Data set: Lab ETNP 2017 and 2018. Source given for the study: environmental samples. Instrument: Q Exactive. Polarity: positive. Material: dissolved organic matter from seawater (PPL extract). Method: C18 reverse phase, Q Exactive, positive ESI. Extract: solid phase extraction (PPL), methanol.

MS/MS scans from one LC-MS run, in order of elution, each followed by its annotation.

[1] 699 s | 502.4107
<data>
  <peak x="81.0701" ab="40" ann="C6H9+"/>
  <peak x="83.0857" ab="39" ann="C6H11+"/>
  <peak x="95.0856" ab="39" ann="C7H11+"/>
  <peak x="97.1012" ab="42" ann="C7H13+"/>
  <peak x="107.0855" ab="11" ann="C8H11+"/>
  <peak x="109.1013" ab="58" ann="C8H13+"/>
  <peak x="111.1169" ab="25" ann="C8H15+"/>
  <peak x="119.0857" ab="10" ann="C9H11+"/>
  <peak x="123.1169" ab="17" ann="C9H15+"/>
  <peak x="133.1014" ab="13" ann="C10H13+"/>
  <peak x="141.1275" ab="15" ann="C9H17O+"/>
  <peak x="147.1168" ab="13" ann="C11H15+"/>
  <peak x="155.1067" ab="23" ann="C9H15O2+"/>
  <peak x="155.1431" ab="21" ann="C10H19O+"/>
  <peak x="161.1325" ab="12" ann="C12H17+"/>
  <peak x="165.1277" ab="10" ann="C11H17O+"/>
  <peak x="173.1174" ab="66" ann="C9H17O3+"/>
  <peak x="187.1329" ab="22" ann="C10H19O3+"/>
  <peak x="245.2267" ab="33" ann="C18H29+"/>
  <peak x="263.2371" ab="42" ann="C18H31O+"/>
  <peak x="281.2477" ab="47" ann="C18H33O2+"/>
  <peak x="299.2583" ab="100" ann="C18H35O3+"/>
</data>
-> Ion formula C28H56NO6+; adduct and structure open. Estimated probability 0.95.

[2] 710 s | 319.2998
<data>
  <peak x="79.0546" ab="6" ann="C6H7+"/>
  <peak x="81.0701" ab="71" ann="C6H9+"/>
  <peak x="83.0859" ab="13" ann="C6H11+"/>
  <peak x="93.0700" ab="7" ann="C7H9+"/>
  <peak x="95.0856" ab="100" ann="C7H11+"/>
  <peak x="97.1014" ab="10" ann="C7H13+"/>
  <peak x="105.0699" ab="10" ann="C8H9+"/>
  <peak x="107.0858" ab="11" ann="C8H11+"/>
  <peak x="109.1012" ab="56" ann="C8H13+"/>
  <peak x="121.1014" ab="18" ann="C9H13+"/>
  <peak x="123.1169" ab="28" ann="C9H15+"/>
  <peak x="133.1011" ab="8" ann="C10H13+"/>
  <peak x="135.1169" ab="14" ann="C10H15+"/>
  <peak x="137.1323" ab="16" ann="C10H17+"/>
  <peak x="147.1170" ab="13" ann="C11H15+"/>
  <peak x="149.1324" ab="8" ann="C11H17+"/>
  <peak x="151.1481" ab="5" ann="C11H19+"/>
  <peak x="161.1334" ab="6" ann="C12H17+"/>
  <peak x="163.0765" ab="6"/>
  <peak x="284.1738" ab="6"/>
  <peak x="301.2896" ab="24" ann="C22H37+ (H2O lost)"/>
  <peak x="319.2997" ab="91" ann="C22H39O+ precursor"/>
</data>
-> Ion formula C22H39O+; adduct and structure open. Estimated probability 1.00.

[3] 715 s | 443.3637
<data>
  <peak x="159.0918" ab="7" ann="C10H11N2+"/>
  <peak x="160.0759" ab="100" ann="C10H10NO+"/>
  <peak x="177.1024" ab="53" ann="C10H13N2O+"/>
  <peak x="310.3105" ab="4" ann="C20H40NO+"/>
  <peak x="443.3650" ab="11" ann="C28H47N2O2+ precursor"/>
</data>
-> C28H47N2O2+; most likely C28H46N2O2 as [M+H]+. No structure assigned. Estimated probability 0.98.

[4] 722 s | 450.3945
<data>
  <peak x="109.1012" ab="11" ann="C8H13+"/>
  <peak x="137.0961" ab="4" ann="C9H13O+"/>
  <peak x="154.1227" ab="63" ann="C9H16NO+"/>
  <peak x="186.1490" ab="100" ann="C10H20NO2+"/>
</data>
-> Ion formula C28H52NO3+; adduct and structure open. Class: Fatty Acyls. Estimated probability 1.00.

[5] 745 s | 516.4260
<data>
  <peak x="81.0700" ab="35" ann="C6H9+"/>
  <peak x="83.0856" ab="30" ann="C6H11+"/>
  <peak x="95.0855" ab="33" ann="C7H11+"/>
  <peak x="97.1016" ab="34" ann="C7H13+"/>
  <peak x="109.1013" ab="32" ann="C8H13+"/>
  <peak x="111.1167" ab="23" ann="C8H15+"/>
  <peak x="121.1014" ab="14" ann="C9H13+"/>
  <peak x="123.1168" ab="17" ann="C9H15+"/>
  <peak x="133.1012" ab="12" ann="C10H13+"/>
  <peak x="135.1169" ab="12" ann="C10H15+"/>
  <peak x="141.1278" ab="15" ann="C9H17O+"/>
  <peak x="147.1168" ab="12" ann="C11H15+"/>
  <peak x="149.1330" ab="14" ann="C11H17+"/>
  <peak x="155.1070" ab="12" ann="C9H15O2+"/>
  <peak x="155.1425" ab="21" ann="C10H19O+"/>
  <peak x="161.1328" ab="13" ann="C12H17+"/>
  <peak x="173.1175" ab="28" ann="C9H17O3+"/>
  <peak x="245.2266" ab="49" ann="C18H29+"/>
  <peak x="263.2371" ab="68" ann="C18H31O+"/>
  <peak x="281.2479" ab="42" ann="C18H33O2+"/>
  <peak x="299.2586" ab="100" ann="C18H35O3+"/>
  <peak x="313.2740" ab="39" ann="C19H37O3+"/>
</data>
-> C29H58NO6+; most likely C29H54O6 as [M+NH4]+. No structure assigned. Estimated probability 0.97.

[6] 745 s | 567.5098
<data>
  <peak x="109.1012" ab="6" ann="C8H13+"/>
  <peak x="154.1227" ab="48" ann="C9H16NO+"/>
  <peak x="186.1491" ab="100" ann="C10H20NO2+"/>
  <peak x="368.3178" ab="11"/>
</data>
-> Ion formula C34H67N2O4+; adduct and structure open. Estimated probability 0.97.
